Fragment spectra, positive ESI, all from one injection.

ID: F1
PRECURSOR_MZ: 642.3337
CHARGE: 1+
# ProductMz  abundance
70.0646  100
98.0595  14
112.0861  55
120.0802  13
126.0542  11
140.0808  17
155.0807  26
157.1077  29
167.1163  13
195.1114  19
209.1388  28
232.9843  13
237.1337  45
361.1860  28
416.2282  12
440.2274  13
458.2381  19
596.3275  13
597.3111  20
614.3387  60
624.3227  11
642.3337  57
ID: Likely formula C30H43N9O7 ([M+H]+, ion C30H44N9O7+). RT 8.5 min.
Annotated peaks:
70.0646 C4H8N+
98.0595 C5H8NO+
112.0861 C5H10N3+
120.0802 C8H10N+
126.0542 C6H8NO2+
140.0808 C6H10N3O+
155.0807 C7H11N2O2+
157.1077 C6H13N4O+
167.1163 C9H15N2O+
195.1114 C10H15N2O2+
209.1388 C10H17N4O+
237.1337 C11H17N4O2+
361.1860 C19H21N8+
416.2282 C22H26N9+
596.3275 C29H42N9O5+ (CH2O2 lost)
597.3111 C29H41N8O6+ (CH3NO lost)
614.3387 C29H44N9O6+ (CO lost)
624.3227 C30H42N9O6+ (H2O lost)
642.3337 precursor

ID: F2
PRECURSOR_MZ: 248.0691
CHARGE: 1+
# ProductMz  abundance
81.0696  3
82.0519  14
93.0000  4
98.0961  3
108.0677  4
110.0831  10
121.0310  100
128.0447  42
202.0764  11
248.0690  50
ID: tinidazole, C8H13N3O4S, [M+H]+, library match (level 2). SMILES CCS(=O)(=O)CCn1c([N+](=O)[O-])cnc1C. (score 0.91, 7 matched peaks). RT 8.5 min.
Annotated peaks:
93.0000 C2H5O2S+
121.0310 C4H9O2S+ (piece *CCS(=O)(=O)CC)
128.0447 C4H6N3O2+ (piece *n1c([N+](=O)[O-])cnc1C)
248.0690 precursor

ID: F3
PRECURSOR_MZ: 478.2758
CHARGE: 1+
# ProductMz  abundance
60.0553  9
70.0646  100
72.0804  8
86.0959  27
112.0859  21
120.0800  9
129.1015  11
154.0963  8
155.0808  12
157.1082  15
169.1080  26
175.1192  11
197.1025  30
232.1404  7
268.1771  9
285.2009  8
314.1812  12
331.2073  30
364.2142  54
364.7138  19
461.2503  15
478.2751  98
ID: Likely formula C22H35N7O5 ([M+H]+, ion C22H36N7O5+). RT 8.6 min.
Annotated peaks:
70.0646 C4H8N+
72.0804 C4H10N+
86.0959 C5H12N+
112.0859 C5H10N3+
120.0800 C8H10N+
129.1015 C6H13N2O+
154.0963 C7H12N3O+
155.0808 C7H11N2O2+
157.1082 C6H13N4O+
169.1080 C7H13N4O+
197.1025 C8H13N4O2+
285.2009 C12H25N6O2+
331.2073 C13H27N6O4+
478.2751 precursor
Structure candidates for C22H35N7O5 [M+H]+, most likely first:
CC(C)C(NC(=O)CNC(=O)C(N)CCCNC(=N)N)C(=O)NC(Cc1ccccc1)C(=O)O (in silico) (0.19)
none of these (0.81)

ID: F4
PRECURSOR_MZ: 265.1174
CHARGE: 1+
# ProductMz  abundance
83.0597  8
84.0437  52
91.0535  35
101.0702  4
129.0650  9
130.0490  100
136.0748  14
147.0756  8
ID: Level 2: Phenylacetylglutamine | C13H16N2O4 | [M+H]+ | NC(=O)CCC(NC(=O)Cc1ccccc1)C(=O)O. RT 7.9 min.
Annotated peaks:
83.0597 C4H7N2+
84.0437 C4H6NO+
91.0535 C7H7+ benzyl/tropylium
101.0702 C4H9N2O+
129.0650 C5H9N2O2+
130.0490 C5H8NO3+ (piece *C(CCC(N)=O)C(=O)O)
136.0748 C8H10NO+ (piece *NC(=O)Cc1ccccc1)
147.0756 C5H11N2O3+ (piece *NC(CCC(N)=O)C(=O)O)

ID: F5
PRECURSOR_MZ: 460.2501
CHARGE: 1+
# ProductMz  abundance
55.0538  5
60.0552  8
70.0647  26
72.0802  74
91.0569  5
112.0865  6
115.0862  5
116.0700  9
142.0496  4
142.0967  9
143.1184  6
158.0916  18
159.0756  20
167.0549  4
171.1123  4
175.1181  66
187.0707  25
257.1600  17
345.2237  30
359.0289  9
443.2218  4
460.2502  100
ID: Likely formula C18H33N7O7 ([M+H]+, ion C18H34N7O7+). Likely class: Polypeptides. RT 7.8 min.
Annotated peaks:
55.0538 C4H7+
70.0647 C4H8N+
72.0802 C4H10N+
112.0865 C5H10N3+
115.0862 C5H11N2O+
116.0700 C5H10NO2+
142.0496 C6H8NO3+
142.0967 C6H12N3O+
158.0916 C6H12N3O2+
159.0756 C6H11N2O3+
167.0549 C6H7N4O2+
171.1123 C8H15N2O2+
175.1181 C6H15N4O2+
257.1600 C11H21N4O3+
443.2218 C18H31N6O7+ (NH3 lost)
460.2502 precursor
Structure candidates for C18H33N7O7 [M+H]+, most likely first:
CC(NC(=O)C(N)CC(=O)O)C(=O)NC(C(=O)NC(CCCNC(=N)N)C(=O)O)C(C)C (in silico) (0.18)
none of these (0.82)

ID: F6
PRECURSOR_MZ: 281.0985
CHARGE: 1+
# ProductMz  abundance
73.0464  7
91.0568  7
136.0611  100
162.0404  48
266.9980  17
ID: Likely formula C10H12N6O4 ([M+H]+, ion C10H13N6O4+). RT 8.0 min.
Annotated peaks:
136.0611 C5H6N5+
162.0404 C6H4N5O+
Structure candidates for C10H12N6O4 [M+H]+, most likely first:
3-hydroxy-2-(7H-purin-6-ylcarbamoylamino)butanoic acid, CC(O)C(NC(=O)Nc1ncnc2nc[nH]c12)C(=O)O (0.48)
none of these (0.52)

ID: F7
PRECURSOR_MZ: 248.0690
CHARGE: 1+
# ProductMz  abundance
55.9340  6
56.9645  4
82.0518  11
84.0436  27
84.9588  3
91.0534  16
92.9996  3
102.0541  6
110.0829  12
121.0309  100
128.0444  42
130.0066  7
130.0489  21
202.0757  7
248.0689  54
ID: C8H13N3O4S, [M+H]+: tinidazole or an isomer (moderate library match). CCS(=O)(=O)CCn1c([N+](=O)[O-])cnc1C. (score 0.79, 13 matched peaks). RT 7.9 min.
Annotated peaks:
92.9996 C2H5O2S+
121.0309 C4H9O2S+
128.0444 C4H6N3O2+
248.0689 precursor

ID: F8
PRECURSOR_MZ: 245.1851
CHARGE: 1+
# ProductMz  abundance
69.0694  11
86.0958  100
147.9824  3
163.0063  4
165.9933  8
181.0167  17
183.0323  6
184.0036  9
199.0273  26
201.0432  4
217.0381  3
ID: Likely formula C12H24N2O3 ([M+H]+, ion C12H25N2O3+). Likely class: Carboxylic acids and derivatives. RT 8.5 min.
Annotated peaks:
69.0694 C5H9+
86.0958 C5H12N+
Structure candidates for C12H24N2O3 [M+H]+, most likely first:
Leucylleucine, CC(C)CC(N)C(=O)NC(CC(C)C)C(=O)O (0.21)
H-Leu-Ile-OH, CCC(C)C(NC(=O)C(N)CC(C)C)C(=O)O (0.07)
Isoleucylisoleucine, CCC(C)C(N)C(=O)NC(C(=O)O)C(C)CC (0.05)
H-Ile-Leu-OH, CCC(C)C(N)C(=O)NC(CC(C)C)C(=O)O (0.04)
none of these (0.63)

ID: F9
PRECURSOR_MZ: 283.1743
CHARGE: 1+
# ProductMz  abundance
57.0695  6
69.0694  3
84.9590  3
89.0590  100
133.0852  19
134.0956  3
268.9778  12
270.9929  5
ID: Hexaethylene glycol, OCCOCCOCCOCCOCCOCCO; C12H26O7, [M+H]+. No standard was run. RT 7.8 min.
Annotated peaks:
57.0695 C4H9+
89.0590 C4H9O2+ (piece *CCOCCO)
133.0852 C6H13O3+ (piece *CCOCCOCCO)
Structure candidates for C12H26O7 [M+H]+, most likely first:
Hexaethylene glycol, OCCOCCOCCOCCOCCOCCO (0.91)
none of these (0.09)

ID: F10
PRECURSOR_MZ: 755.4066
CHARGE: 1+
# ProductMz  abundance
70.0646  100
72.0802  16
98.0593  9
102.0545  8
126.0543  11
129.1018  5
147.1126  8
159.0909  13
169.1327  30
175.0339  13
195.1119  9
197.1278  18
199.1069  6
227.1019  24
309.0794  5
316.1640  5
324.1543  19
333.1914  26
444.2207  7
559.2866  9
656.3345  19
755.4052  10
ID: Likely formula C37H54N8O9 ([M+H]+, ion C37H55N8O9+). RT 8.0 min.
Annotated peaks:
70.0646 C4H8N+
72.0802 C4H10N+
98.0593 C5H8NO+
102.0545 C4H8NO2+
126.0543 C6H8NO2+
129.1018 C6H13N2O+
147.1126 C6H15N2O2+
159.0909 C10H11N2+
169.1327 C9H17N2O+
175.0339 C5H7N2O5+
195.1119 C10H15N2O2+
197.1278 C10H17N2O2+
199.1069 C9H15N2O3+
316.1640 C17H22N3O3+
333.1914 C19H27NO4+•
656.3345 C32H46N7O8+ (C5H9NO lost)
755.4052 precursor

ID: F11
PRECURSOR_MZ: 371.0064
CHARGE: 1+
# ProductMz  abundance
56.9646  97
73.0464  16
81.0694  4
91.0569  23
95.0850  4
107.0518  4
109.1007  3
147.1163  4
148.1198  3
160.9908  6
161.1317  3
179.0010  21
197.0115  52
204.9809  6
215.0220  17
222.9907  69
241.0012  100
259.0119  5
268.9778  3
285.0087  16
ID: Unassigned. RT 7.9 min.

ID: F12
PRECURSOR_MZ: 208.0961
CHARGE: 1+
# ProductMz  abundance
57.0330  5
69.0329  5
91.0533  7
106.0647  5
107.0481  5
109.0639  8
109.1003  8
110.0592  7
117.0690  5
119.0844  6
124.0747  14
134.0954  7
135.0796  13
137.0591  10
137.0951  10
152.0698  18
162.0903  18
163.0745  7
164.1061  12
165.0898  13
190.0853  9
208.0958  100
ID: Composition C11H14NO3+; not identified further. RT 8.5 min.
Annotated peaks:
57.0330 C3H5O+
69.0329 C4H5O+
91.0533 C7H7+
106.0647 C7H8N+
107.0481 C7H7O+
109.0639 C7H9O+ (C4H5NO2 lost)
109.1003 C8H13+ (C3HNO3 lost)
110.0592 C6H8NO+ (C5H6O2 lost)
117.0690 C9H9+ (C2H5NO3 lost)
119.0844 C9H11+ (C2H3NO3 lost)
124.0747 C7H10NO+ (C4H4O2 lost)
134.0954 C9H12N+ (C2H2O3 lost)
135.0796 C9H11O+ (C2H3NO2 lost)
137.0591 C8H9O2+ (C3H5NO lost)
137.0951 C9H13O+ (C2HNO2 lost)
152.0698 C8H10NO2+ (C3H4O lost)
162.0903 C10H12NO+ (CH2O2 lost)
163.0745 C10H11O2+ (CH3NO lost)
164.1061 C10H14NO+ (CO2 lost)
165.0898 C10H13O2+ (HNCO lost)
190.0853 C11H12NO2+ (H2O lost)
208.0958 precursor

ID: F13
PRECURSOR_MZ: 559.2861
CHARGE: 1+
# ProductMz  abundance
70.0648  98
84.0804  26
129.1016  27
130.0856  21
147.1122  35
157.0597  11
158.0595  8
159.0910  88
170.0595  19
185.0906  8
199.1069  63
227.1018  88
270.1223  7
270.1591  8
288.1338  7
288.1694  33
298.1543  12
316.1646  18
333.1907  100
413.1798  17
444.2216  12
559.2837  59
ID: Likely formula C27H38N6O7 ([M+H]+, ion C27H39N6O7+). RT 8.0 min.
Annotated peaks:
70.0648 C4H8N+
84.0804 C5H10N+
129.1016 C6H13N2O+
130.0856 C6H12NO2+
147.1122 C6H15N2O2+
157.0597 C6H9N2O3+
158.0595 C10H8NO+
159.0910 C10H11N2+
170.0595 C11H8NO+
185.0906 C8H13N2O3+
199.1069 C9H15N2O3+
270.1223 C15H16N3O2+
270.1591 C16H20N3O+
288.1694 C16H22N3O2+
298.1543 C19H22O3+•
316.1646 C19H24O4+•
333.1907 C17H25N4O3+
413.1798 C21H25N4O5+
444.2216 C22H30N5O5+
559.2837 precursor
Structure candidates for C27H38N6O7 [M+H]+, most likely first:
NCCCCC(NC(=O)C(Cc1c[nH]c2ccccc12)NC(=O)C(CCC(=O)O)NC(=O)C1CCCN1)C(=O)O (in silico) (0.15)
none of these (0.85)

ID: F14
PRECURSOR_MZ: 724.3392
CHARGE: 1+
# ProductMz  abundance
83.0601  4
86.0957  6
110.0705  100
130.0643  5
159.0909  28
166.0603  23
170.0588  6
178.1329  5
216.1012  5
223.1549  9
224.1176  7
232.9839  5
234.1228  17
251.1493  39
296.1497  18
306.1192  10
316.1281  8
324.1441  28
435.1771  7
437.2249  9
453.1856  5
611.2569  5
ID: Likely formula C34H45N9O9 ([M+H]+, ion C34H46N9O9+). RT 8.5 min.
Annotated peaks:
83.0601 C4H7N2+
86.0957 C5H12N+
110.0705 C5H8N3+
130.0643 C9H8N+
159.0909 C10H11N2+
166.0603 C7H8N3O2+
170.0588 C11H8NO+
178.1329 C10H16N3+
216.1012 C13H14NO2+
224.1176 C14H14N3+
234.1228 C12H16N3O2+
251.1493 C12H19N4O2+
296.1497 C18H20N2O2+•
306.1192 C14H12N9+
316.1281 C17H14N7+
324.1441 C17H18N5O2+
435.1771 C26H27O6+
437.2249 C22H33N2O7+
453.1856 C22H25N6O5+
611.2569 C33H35N6O6+

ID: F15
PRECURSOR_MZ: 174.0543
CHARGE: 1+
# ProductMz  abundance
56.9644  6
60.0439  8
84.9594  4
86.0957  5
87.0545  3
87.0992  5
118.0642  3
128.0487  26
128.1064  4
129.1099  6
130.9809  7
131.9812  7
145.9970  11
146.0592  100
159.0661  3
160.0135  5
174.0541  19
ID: Likely formula C10H7NO2 ([M+H]+, ion C10H8NO2+). RT 7.9 min.
Annotated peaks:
128.0487 C9H6N+ (CH2O2 lost)
146.0592 C9H8NO+ (CO lost)
174.0541 precursor
Structure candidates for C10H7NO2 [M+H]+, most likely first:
2-quinolinecarboxylic acid, O=C(O)c1ccc2ccccc2n1 (0.37)
none of these (0.63)

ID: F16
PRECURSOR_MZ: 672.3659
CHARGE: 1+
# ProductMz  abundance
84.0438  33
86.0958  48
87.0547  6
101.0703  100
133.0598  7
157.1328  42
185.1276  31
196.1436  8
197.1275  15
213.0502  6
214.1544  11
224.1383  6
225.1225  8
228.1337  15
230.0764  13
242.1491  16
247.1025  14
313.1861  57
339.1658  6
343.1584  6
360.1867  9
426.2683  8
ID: Likely formula C28H49N9O10 ([M+H]+, ion C28H50N9O10+). Likely class: Carboxylic acids and derivatives. RT 8.5 min.
Annotated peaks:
84.0438 C4H6NO+
86.0958 C5H12N+
87.0547 C3H7N2O+
101.0703 C4H9N2O+
133.0598 C4H9N2O3+
157.1328 C8H17N2O+
185.1276 C9H17N2O2+
196.1436 C10H18N3O+
197.1275 C10H17N2O2+
213.0502 C9H5N6O+
214.1544 C10H20N3O2+
224.1383 C11H18N3O2+
225.1225 C11H17N2O3+
228.1337 C10H18N3O3+
242.1491 C11H20N3O3+
313.1861 C15H21N8+
339.1658 C16H19N8O+
360.1867 C15H22N9O2+
426.2683 C20H36N5O5+

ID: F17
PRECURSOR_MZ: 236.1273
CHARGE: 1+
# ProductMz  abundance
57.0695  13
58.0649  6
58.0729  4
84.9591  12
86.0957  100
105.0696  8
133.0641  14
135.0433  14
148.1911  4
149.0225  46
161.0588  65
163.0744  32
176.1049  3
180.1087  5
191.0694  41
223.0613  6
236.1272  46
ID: Likely formula C13H17NO3 ([M+H]+, ion C13H18NO3+). RT 8.2 min.
Annotated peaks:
57.0695 C4H9+
58.0649 C3H8N+
86.0957 C5H12N+
105.0696 C8H9+
133.0641 C9H9O+
135.0433 C8H7O2+
149.0225 C8H5O3+ (C5H13N lost)
161.0588 C10H9O2+ (C3H9NO lost)
163.0744 C10H11O2+ (C3H7NO lost)
191.0694 C11H11O3+ (C2H7N lost)
236.1272 precursor
Structure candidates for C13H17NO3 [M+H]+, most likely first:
Dibutylone, CCC(C(=O)c1ccc2c(c1)OCO2)N(C)C (0.49)
Eutylone, CCNC(CC)C(=O)c1ccc2c(c1)OCO2 (0.12)
none of these (0.39)

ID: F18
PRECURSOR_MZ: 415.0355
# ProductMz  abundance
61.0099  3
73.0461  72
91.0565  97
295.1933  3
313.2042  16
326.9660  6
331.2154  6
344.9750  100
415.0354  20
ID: Not annotated. RT 8.3 min.

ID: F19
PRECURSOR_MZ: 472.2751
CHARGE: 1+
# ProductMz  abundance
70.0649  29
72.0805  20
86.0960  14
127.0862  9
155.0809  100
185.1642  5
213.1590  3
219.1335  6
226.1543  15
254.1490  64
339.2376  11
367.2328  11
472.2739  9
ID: Likely formula C21H37N5O7 ([M+H]+, ion C21H38N5O7+). Likely class: Polypeptides. RT 8.2 min.
Annotated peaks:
70.0649 C4H8N+
72.0805 C4H10N+
86.0960 C5H12N+
127.0862 C6H11N2O+
155.0809 C7H11N2O2+
185.1642 C10H21N2O+
219.1335 C9H19N2O4+
226.1543 C11H20N3O2+
254.1490 C12H20N3O3+
339.2376 C17H31N4O3+
472.2739 precursor
Structure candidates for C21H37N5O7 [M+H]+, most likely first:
CCC(C)C(NC(=O)C(NC(=O)CNC(=O)C1CCCN1)C(C)C)C(=O)NC(CO)C(=O)O (in silico) (0.10)
CC(C)CC(NC(=O)C(NC(=O)CNC(=O)C1CCCN1)C(C)C)C(=O)NC(CO)C(=O)O (in silico) (0.04)
none of these (0.86)

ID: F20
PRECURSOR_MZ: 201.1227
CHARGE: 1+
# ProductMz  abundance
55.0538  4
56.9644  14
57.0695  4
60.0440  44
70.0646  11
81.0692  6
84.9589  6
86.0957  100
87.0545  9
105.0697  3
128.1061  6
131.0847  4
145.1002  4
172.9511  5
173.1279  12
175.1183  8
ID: Composition C9H17N2O3+; not identified further. RT 7.8 min.
Annotated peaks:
60.0440 C2H6NO+
70.0646 C4H8N+
81.0692 C6H9+
86.0957 C5H12N+
87.0545 C3H7N2O+
128.1061 C7H14NO+ (C2H3NO2 lost)
173.1279 C8H17N2O2+ (CO lost)
Structure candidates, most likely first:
Serylleucine, CC(C)CC(NC(=O)C(N)CO)C(=O)O as [M+H-H2O]+ (0.18)
CC(C)CC1N=C(O)C(CO)N=C1O as [M+H]+ (0.12)
Cyclo-(Ile-Ser), CCC(C)C1NC(=O)C(CO)NC1=O as [M+H]+ (0.03)
none of these (0.67)

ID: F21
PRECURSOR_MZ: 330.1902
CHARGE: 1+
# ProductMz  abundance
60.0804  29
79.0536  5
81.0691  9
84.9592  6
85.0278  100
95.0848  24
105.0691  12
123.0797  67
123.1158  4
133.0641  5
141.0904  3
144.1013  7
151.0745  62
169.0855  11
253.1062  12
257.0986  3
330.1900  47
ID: Level 3: CAR 9:2;O2 | C16H27NO6 | [M+H]+. RT 8.3 min.
Annotated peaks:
60.0804 C3H10N+
79.0536 C6H7+
81.0691 C6H9+
85.0278 C4H5O2+
95.0848 C7H11+
105.0691 C8H9+
123.0797 C8H11O+
133.0641 C9H9O+
144.1013 C7H14NO2+
151.0745 C9H11O2+
169.0855 C9H13O3+
253.1062 C13H17O5+ (C3H11NO lost)
330.1900 precursor

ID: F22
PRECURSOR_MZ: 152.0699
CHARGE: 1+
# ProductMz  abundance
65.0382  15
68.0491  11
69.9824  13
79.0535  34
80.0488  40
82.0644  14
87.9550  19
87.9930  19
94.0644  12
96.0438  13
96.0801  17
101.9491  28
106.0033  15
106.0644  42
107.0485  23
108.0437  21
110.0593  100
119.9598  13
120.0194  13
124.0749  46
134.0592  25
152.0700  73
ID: No annotation. RT 8.2 min.

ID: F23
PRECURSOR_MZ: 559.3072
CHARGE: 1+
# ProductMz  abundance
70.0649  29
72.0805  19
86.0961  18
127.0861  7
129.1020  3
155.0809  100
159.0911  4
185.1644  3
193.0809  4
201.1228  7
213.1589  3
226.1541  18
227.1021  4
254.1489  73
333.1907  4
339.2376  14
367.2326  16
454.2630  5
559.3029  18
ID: Likely formula C24H42N6O9 ([M+H]+, ion C24H43N6O9+). RT 8.2 min.
Annotated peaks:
70.0649 C4H8N+
72.0805 C4H10N+
86.0961 C5H12N+
127.0861 C6H11N2O+
155.0809 C7H11N2O2+
159.0911 C10H11N2+
201.1228 C9H17N2O3+
226.1541 C11H20N3O2+
254.1489 C12H20N3O3+
333.1907 C17H25N4O3+
339.2376 C17H31N4O3+
454.2630 C21H36N5O6+
559.3029 precursor
Structure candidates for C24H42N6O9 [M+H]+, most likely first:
CC(C)CC(NC(=O)C(NC(=O)CNC(=O)C1CCCN1)C(C)C)C(=O)NC(CO)C(=O)NC(CO)C(=O)O (0.23)
CCC(C)C(NC(=O)C(NC(=O)CNC(=O)C1CCCN1)C(C)C)C(=O)NC(CO)C(=O)NC(CO)C(=O)O (in silico) (0.04)
none of these (0.73)

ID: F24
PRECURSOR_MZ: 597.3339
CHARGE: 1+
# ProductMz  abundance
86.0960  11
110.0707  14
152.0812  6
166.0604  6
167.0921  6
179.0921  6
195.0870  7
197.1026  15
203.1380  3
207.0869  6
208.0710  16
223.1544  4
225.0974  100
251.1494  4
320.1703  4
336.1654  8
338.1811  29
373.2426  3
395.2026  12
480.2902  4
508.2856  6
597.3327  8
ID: Likely formula C26H44N8O8 ([M+H]+, ion C26H45N8O8+). RT 8.6 min.
Annotated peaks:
86.0960 C5H12N+
110.0707 C5H8N3+
152.0812 C7H10N3O+
166.0604 C7H8N3O2+
167.0921 C7H11N4O+
179.0921 C8H11N4O+
195.0870 C8H11N4O2+
197.1026 C8H13N4O2+
207.0869 C9H11N4O2+
208.0710 C9H10N3O3+
225.0974 C9H13N4O3+
320.1703 C15H22N5O3+
597.3327 precursor

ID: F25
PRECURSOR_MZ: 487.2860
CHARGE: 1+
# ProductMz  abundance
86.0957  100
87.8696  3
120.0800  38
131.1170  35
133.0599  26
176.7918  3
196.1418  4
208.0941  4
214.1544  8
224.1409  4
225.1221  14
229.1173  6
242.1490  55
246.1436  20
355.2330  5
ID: Likely formula C21H38N6O7 ([M+H]+, ion C21H39N6O7+). RT 8.6 min.
Annotated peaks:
86.0957 C5H12N+
120.0800 C8H10N+
131.1170 C6H15N2O+
133.0599 C4H9N2O3+
214.1544 C10H20N3O2+
224.1409 C16H18N+
225.1221 C11H17N2O3+
242.1490 C11H20N3O3+
246.1436 C10H20N3O4+

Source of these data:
Sample origin: Homo sapiens
MS platform: Orbitrap Fusion Lumos
Sample: extract: cold ethanol protein precipitation; group: suite 3 material C; material: plasma (NIST RM 8231 suite); method: C18 HSS T3, positive mode
Project: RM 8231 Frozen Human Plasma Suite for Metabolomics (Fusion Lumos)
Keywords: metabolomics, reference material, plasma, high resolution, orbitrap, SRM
